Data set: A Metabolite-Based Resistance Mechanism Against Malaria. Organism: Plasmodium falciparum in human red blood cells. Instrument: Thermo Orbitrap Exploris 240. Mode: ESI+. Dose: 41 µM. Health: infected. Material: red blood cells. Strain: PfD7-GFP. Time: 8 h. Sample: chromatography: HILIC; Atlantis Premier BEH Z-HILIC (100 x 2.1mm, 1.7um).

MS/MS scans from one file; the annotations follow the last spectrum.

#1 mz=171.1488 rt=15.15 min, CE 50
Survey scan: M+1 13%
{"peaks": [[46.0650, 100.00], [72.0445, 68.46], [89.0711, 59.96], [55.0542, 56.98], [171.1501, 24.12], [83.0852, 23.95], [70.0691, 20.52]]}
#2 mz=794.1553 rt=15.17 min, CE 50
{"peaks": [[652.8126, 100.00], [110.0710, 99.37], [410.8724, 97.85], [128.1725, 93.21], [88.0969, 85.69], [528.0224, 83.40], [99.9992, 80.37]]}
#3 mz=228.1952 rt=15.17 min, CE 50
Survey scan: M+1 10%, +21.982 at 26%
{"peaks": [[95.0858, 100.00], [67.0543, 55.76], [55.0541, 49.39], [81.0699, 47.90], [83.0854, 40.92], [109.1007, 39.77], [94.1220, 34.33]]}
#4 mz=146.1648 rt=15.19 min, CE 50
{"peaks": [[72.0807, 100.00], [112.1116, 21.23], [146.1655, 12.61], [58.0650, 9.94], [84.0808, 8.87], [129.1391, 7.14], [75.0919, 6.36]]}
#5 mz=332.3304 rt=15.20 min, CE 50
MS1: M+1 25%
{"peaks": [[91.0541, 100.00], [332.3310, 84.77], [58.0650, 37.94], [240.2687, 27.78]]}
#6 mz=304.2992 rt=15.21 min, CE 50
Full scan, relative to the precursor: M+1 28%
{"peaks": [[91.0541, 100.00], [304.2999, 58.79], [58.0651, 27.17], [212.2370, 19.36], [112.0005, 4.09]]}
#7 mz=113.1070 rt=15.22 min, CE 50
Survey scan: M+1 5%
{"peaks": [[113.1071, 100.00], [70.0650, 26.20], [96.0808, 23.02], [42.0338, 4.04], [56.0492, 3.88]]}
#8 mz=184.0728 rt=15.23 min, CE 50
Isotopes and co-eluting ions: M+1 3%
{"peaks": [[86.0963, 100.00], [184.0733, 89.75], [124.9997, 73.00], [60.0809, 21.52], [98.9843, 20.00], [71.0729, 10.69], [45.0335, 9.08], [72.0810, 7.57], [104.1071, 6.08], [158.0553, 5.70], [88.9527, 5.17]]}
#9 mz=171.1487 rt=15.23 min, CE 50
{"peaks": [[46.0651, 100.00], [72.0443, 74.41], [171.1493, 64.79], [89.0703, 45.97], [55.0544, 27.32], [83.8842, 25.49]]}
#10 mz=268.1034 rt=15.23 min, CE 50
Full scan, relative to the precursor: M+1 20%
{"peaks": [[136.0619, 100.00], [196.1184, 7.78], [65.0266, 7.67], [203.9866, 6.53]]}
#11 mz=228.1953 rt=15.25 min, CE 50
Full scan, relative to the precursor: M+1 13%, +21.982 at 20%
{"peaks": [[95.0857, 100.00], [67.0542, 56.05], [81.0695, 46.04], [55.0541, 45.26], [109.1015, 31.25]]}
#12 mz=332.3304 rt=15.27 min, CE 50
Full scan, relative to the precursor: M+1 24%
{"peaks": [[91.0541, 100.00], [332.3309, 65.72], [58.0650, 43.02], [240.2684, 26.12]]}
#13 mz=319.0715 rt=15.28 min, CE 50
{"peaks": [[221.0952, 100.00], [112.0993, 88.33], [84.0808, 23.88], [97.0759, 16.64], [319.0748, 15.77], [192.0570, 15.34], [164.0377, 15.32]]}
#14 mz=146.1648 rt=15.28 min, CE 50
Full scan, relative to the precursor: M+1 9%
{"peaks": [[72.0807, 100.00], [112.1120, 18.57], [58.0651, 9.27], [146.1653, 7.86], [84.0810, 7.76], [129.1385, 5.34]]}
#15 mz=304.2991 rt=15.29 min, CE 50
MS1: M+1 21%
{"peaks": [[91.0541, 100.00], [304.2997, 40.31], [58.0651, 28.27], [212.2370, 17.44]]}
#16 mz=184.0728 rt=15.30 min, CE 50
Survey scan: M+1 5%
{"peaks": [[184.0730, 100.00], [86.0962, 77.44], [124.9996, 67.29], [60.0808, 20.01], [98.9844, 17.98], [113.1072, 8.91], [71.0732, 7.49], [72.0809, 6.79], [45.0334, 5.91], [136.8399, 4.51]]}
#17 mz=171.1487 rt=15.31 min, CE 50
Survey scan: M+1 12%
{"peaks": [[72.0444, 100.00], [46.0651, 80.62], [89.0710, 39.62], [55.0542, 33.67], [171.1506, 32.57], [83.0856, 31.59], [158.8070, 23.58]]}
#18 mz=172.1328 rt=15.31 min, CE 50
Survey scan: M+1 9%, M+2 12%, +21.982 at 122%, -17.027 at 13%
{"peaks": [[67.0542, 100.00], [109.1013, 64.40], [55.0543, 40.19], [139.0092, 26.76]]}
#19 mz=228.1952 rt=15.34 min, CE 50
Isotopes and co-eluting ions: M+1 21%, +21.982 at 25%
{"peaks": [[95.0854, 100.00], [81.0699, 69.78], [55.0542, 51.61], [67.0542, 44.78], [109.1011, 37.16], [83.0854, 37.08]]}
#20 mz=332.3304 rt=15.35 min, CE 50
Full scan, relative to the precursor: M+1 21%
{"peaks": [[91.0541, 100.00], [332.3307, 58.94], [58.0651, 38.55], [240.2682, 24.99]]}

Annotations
1 (171.1488): [M+H]+ of C9H18N2O: 3-Cyclohexyl-1,1-dimethylurea, CN(C)C(=O)NC1CCCCC1. Class: Organic carbonic acids and derivatives.
Peak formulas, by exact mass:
46.0650 C2H8N+ loss of C7H11NO
55.0542 C4H7+ loss of C5H12N2O
72.0445 C3H6NO+ loss of C6H13N
83.0852 C6H11+ loss of C3H8N2O
89.0711 C3H9N2O+ loss of C6H10
171.1501 C9H19N2O+ precursor
Ranked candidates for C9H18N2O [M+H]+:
3-Cyclohexyl-1,1-dimethylurea, CN(C)C(=O)NC1CCCCC1: 92%
other: 8%
2 (794.1553): No confident match or formula.
3 (228.1952): Ion formula C13H26NO2+; adduct and structure open.
Peak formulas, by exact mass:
55.0541 C4H7+ loss of C9H19NO2
67.0543 C5H7+ loss of C8H19NO2
81.0699 C6H9+ loss of C7H17NO2
83.0854 C6H11+ loss of C7H15NO2
95.0858 C7H11+ loss of C6H15NO2
109.1007 C8H13+ loss of C5H13NO2
4 (146.1648): spermidine, C7H19N3, [M+H]+, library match (level 2). SMILES N(CCCN)CCCCN No standard was run, so an isomer is possible. Compound class: Organonitrogen compounds.
Peak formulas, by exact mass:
58.0650 C3H8N+ loss of C4H12N2
72.0807 C4H10N+ loss of C3H10N2
75.0919 C3H11N2+ loss of C4H9N
129.1391 C7H17N2+ loss of NH3
146.1655 C7H20N3+ precursor
5 (332.3304): [M]+ of C23H42N: Benzyl-dimethyl-tetradecylammonium, CCCCCCCCCCCCCC[N+](C)(C)Cc1ccccc1, or an isomer much like it. Class: Benzene and substituted derivatives. Estimated probability 0.97.
Peak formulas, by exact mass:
58.0650 C3H8N+
91.0541 C7H7+
240.2687 C16H34N+ loss of C7H8
332.3310 C23H42N+ precursor
Ranked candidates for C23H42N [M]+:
Benzyl-dimethyl-tetradecylammonium, CCCCCCCCCCCCCC[N+](C)(C)Cc1ccccc1: 97%
other: 3%
6 (304.2992): [M]+ of C21H38N: Benzododecinium, CCCCCCCCCCCC[N+](C)(C)Cc1ccccc1, or an isomer much like it. Estimated probability 0.97.
Peak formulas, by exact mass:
58.0651 C3H8N+
91.0541 C7H7+
212.2370 C14H30N+ loss of C7H8
304.2999 C21H38N+ precursor
Ranked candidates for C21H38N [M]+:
Benzododecinium, CCCCCCCCCCCC[N+](C)(C)Cc1ccccc1: 97%
other: 3%
7 (113.1070): Ion formula C6H13N2+; adduct and structure open.
Peak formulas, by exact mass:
42.0338 C2H4N+ loss of C4H9N
56.0492 C3H6N+ loss of C3H7N
70.0650 C4H8N+ loss of C2H5N
96.0808 C6H10N+ loss of NH3
113.1071 C6H13N2+ precursor
Ranked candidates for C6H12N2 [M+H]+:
2,4,5-trimethyl-2,3-dihydro-1H-imidazole, CC1=C(C)NC(C)N1: 6%
5,6-dimethyl-1,2,3,6-tetrahydropyrazine, CC1=NCCNC1C: 6%
1,2,3,6,7,8-hexahydro-1,4-diazocine, C1=NCCNCCC1: 6%
1-[(2R)-pyrrolidin-2-yl]ethanimine, CC(=N)C1CCCN1: 3%
other: 79%
8 (184.0728): Ion formula C5H15NO4P+; adduct and structure open.
Peak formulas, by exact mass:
45.0335 C2H5O+ loss of C3H10NO3P
60.0809 C3H10N+ loss of C2H5O4P
72.0810 C4H10N+ loss of CH5O4P
86.0963 C5H12N+ loss of H3PO4
98.9843 H4O4P+ loss of C5H11N
104.1071 C5H14NO+ loss of HPO3
124.9997 C2H6O4P+ loss of C3H9N
184.0733 C5H15NO4P+ precursor
9 (171.1487): Likely formula C9H18N2O ([M+H]+, ion C9H19N2O+). Class: Organic carbonic acids and derivatives. Estimated probability 0.99.
Peak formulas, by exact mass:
46.0651 C2H8N+ loss of C7H11NO
55.0544 C4H7+ loss of C5H12N2O
72.0443 C3H6NO+ loss of C6H13N
89.0703 C3H9N2O+ loss of C6H10
171.1493 C9H19N2O+ precursor
Ranked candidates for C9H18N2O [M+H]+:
3-Cyclohexyl-1,1-dimethylurea, CN(C)C(=O)NC1CCCCC1: 31%
other: 69%
10 (268.1034): Ion formula C10H14N5O4+; adduct and structure open.
Peak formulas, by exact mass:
136.0619 C5H6N5+ loss of C5H8O4
196.1184 C8H14N5O+ loss of C2O3
Ranked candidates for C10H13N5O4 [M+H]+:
2-(hydroxymethyl)-5-(2-imino-1H-purin-9-yl)oxolane-3,4-diol, N=c1nc2c(c[nH]1)ncn2C1OC(CO)C(O)C1O: 24%
Adenosine, Nc1ncnc2c1ncn2C1OC(CO)C(O)C1O: 5%
2-(6-aminopurin-9-yl)oxane-3,4,5-triol, Nc1ncnc2c1ncn2C1OCC(O)C(O)C1O: 4%
Nc1nncc2c1ncn2C1OC(CO)C(O)C1O: 4%
other: 63%
11 (228.1953): Ion formula C13H26NO2+; adduct and structure open. Estimated probability 1.00.
Peak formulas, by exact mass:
55.0541 C4H7+ loss of C9H19NO2
67.0542 C5H7+ loss of C8H19NO2
81.0695 C6H9+ loss of C7H17NO2
95.0857 C7H11+ loss of C6H15NO2
109.1015 C8H13+ loss of C5H13NO2
12 (332.3304): [M]+ of C23H42N: Benzyl-dimethyl-tetradecylammonium, CCCCCCCCCCCCCC[N+](C)(C)Cc1ccccc1, or an isomer much like it. Class: Benzene and substituted derivatives. Estimated probability 0.97.
Peak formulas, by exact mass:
58.0650 C3H8N+
91.0541 C7H7+
240.2684 C16H34N+ loss of C7H8
332.3309 C23H42N+ precursor
Ranked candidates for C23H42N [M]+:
Benzyl-dimethyl-tetradecylammonium, CCCCCCCCCCCCCC[N+](C)(C)Cc1ccccc1: 97%
other: 3%
13 (319.0715): Likely formula C8H19N2O7PS ([M+H]+, ion C8H20N2O7PS+). Class: Organic phosphoric acids and derivatives.
Peak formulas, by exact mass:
84.0808 C5H10N+
97.0759 C5H9N2+
164.0377 C5H10NO3S+ loss of C3H10NO4P
221.0952 C8H17N2O3S+ loss of H3PO4
319.0748 C8H20N2O7PS+ precursor
Ranked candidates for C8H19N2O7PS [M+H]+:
O=P(O)(O)OCCN1CCN(CCS(=O)(=O)O)CC1 (in silico): 24%
other: 76%
14 (146.1648): Level 2: spermidine | C7H19N3 | [M+H]+ | NCCCCNCCCN Stereochemistry is not determined.
Peak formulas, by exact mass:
58.0651 C3H8N+ loss of C4H12N2
72.0807 C4H10N+ loss of C3H10N2
129.1385 C7H17N2+ loss of NH3
146.1653 C7H20N3+ precursor
15 (304.2991): [M]+ of C21H38N: Benzododecinium, CCCCCCCCCCCC[N+](C)(C)Cc1ccccc1, or an isomer much like it. Estimated probability 0.97.
Peak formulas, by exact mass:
58.0651 C3H8N+
91.0541 C7H7+
212.2370 C14H30N+ loss of C7H8
304.2997 C21H38N+ precursor
Ranked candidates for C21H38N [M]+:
Benzododecinium, CCCCCCCCCCCC[N+](C)(C)Cc1ccccc1: 97%
other: 3%
16 (184.0728): Ion formula C5H15NO4P+; adduct and structure open. Estimated probability 1.00.
Peak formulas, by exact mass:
45.0334 C2H5O+ loss of C3H10NO3P
60.0808 C3H10N+ loss of C2H5O4P
72.0809 C4H10N+ loss of CH5O4P
86.0962 C5H12N+ loss of H3PO4
98.9844 H4O4P+ loss of C5H11N
124.9996 C2H6O4P+ loss of C3H9N
184.0730 C5H15NO4P+ precursor
17 (171.1487): [M+H]+ of C9H18N2O: 3-Cyclohexyl-1,1-dimethylurea, CN(C)C(=O)NC1CCCCC1. Class: Organic carbonic acids and derivatives.
Peak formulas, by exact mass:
46.0651 C2H8N+ loss of C7H11NO
55.0542 C4H7+ loss of C5H12N2O
72.0444 C3H6NO+ loss of C6H13N
83.0856 C6H11+ loss of C3H8N2O
89.0710 C3H9N2O+ loss of C6H10
171.1506 C9H19N2O+ precursor
Ranked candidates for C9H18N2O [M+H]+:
3-Cyclohexyl-1,1-dimethylurea, CN(C)C(=O)NC1CCCCC1: 92%
other: 8%
18 (172.1328): Ion formula C9H18NO2+; adduct and structure open.
Peak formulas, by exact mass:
55.0543 C4H7+ loss of C5H11NO2
67.0542 C5H7+ loss of C4H11NO2
109.1013 C8H13+ loss of CH5NO2
19 (228.1952): Ion formula C13H26NO2+; adduct and structure open. Estimated probability 1.00.
Peak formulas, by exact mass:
55.0542 C4H7+ loss of C9H19NO2
67.0542 C5H7+ loss of C8H19NO2
81.0699 C6H9+ loss of C7H17NO2
83.0854 C6H11+ loss of C7H15NO2
95.0854 C7H11+ loss of C6H15NO2
109.1011 C8H13+ loss of C5H13NO2
20 (332.3304): Ion formula C23H42N+; adduct and structure open. Class: Benzene and substituted derivatives.
Peak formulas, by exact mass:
58.0651 C3H8N+
91.0541 C7H7+
240.2682 C16H34N+ loss of C7H8
332.3307 C23H42N+ precursor
